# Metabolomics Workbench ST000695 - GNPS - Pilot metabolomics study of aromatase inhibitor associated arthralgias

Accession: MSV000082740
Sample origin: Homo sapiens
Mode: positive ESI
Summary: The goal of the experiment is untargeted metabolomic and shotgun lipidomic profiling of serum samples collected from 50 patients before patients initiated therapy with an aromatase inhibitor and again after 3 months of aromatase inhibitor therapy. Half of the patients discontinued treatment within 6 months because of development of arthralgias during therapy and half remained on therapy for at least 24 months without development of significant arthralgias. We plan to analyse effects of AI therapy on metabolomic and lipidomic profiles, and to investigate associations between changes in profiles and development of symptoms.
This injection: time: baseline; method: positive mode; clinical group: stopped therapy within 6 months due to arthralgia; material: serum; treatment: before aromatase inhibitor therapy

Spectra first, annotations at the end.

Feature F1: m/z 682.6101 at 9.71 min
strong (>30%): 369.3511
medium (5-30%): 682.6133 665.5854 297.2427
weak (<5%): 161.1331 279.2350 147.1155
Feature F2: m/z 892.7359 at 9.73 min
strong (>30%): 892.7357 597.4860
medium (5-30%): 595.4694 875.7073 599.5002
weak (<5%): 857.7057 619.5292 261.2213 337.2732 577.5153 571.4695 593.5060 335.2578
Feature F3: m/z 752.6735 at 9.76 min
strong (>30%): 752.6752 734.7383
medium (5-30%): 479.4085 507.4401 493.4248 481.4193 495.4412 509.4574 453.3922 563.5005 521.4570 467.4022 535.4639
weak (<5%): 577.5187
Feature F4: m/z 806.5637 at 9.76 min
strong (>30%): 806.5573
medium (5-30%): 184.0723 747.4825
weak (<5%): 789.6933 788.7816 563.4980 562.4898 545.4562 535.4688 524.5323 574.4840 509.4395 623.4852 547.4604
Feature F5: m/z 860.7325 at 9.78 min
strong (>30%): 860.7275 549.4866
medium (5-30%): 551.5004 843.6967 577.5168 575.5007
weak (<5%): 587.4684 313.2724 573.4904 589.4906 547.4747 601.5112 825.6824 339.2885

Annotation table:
F1 (682.6101): Lipid CE 18:2;O (C45H76O3, [M+NH4]+); chains and positions are not fixed.
Peak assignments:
  m/z 297.2427 C18H33O3+
  m/z 369.3511 C27H45+
  m/z 665.5854 C45H77O3+
  m/z 682.6133 precursor
F2 (892.7359): Level 3: TG 54:8 | C57H94O6 | [M+NH4]+.
Peak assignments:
  m/z 261.2213 C18H29O+
  m/z 337.2732 C21H37O3+
  m/z 595.4694 C39H63O4+
  m/z 597.4860 C39H65O4+
  m/z 599.5002 C39H67O4+
  m/z 619.5292 C39H71O5+
  m/z 857.7057 C57H93O5+
  m/z 875.7073 C57H95O6+
  m/z 892.7357 precursor
F3 (752.6735): Lipid: TG 43:1 (C46H86O6, [M+NH4]+).
Peak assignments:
  m/z 453.3922 C28H53O4+
  m/z 479.4085 C30H55O4+
  m/z 493.4248 C31H57O4+
  m/z 495.4412 C31H59O4+
  m/z 507.4401 C32H59O4+
  m/z 509.4574 C32H61O4+
  m/z 521.4570 C33H61O4+
  m/z 563.5005 C36H67O4+
  m/z 577.5187 C37H69O4+
  m/z 752.6752 precursor
F4 (806.5637): phosphatidylcholine; PC 38:6; C46H80NO8P; [M+H]+.
Peak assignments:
  m/z 184.0723 C5H15NO4P+
  m/z 535.4688 C34H63O4+
  m/z 545.4562 C35H61O4+
  m/z 574.4840 C36H64NO4+
F5 (860.7325): Likely formula C53H94O7 ([M+NH4]+, ion C53H98NO7+).
Peak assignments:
  m/z 313.2724 C19H37O3+
  m/z 549.4866 C35H65O4+
  m/z 551.5004 C35H67O4+
  m/z 575.5007 C37H67O4+
  m/z 577.5168 C37H69O4+
  m/z 587.4684 C37H63O5+
  m/z 860.7275 precursor
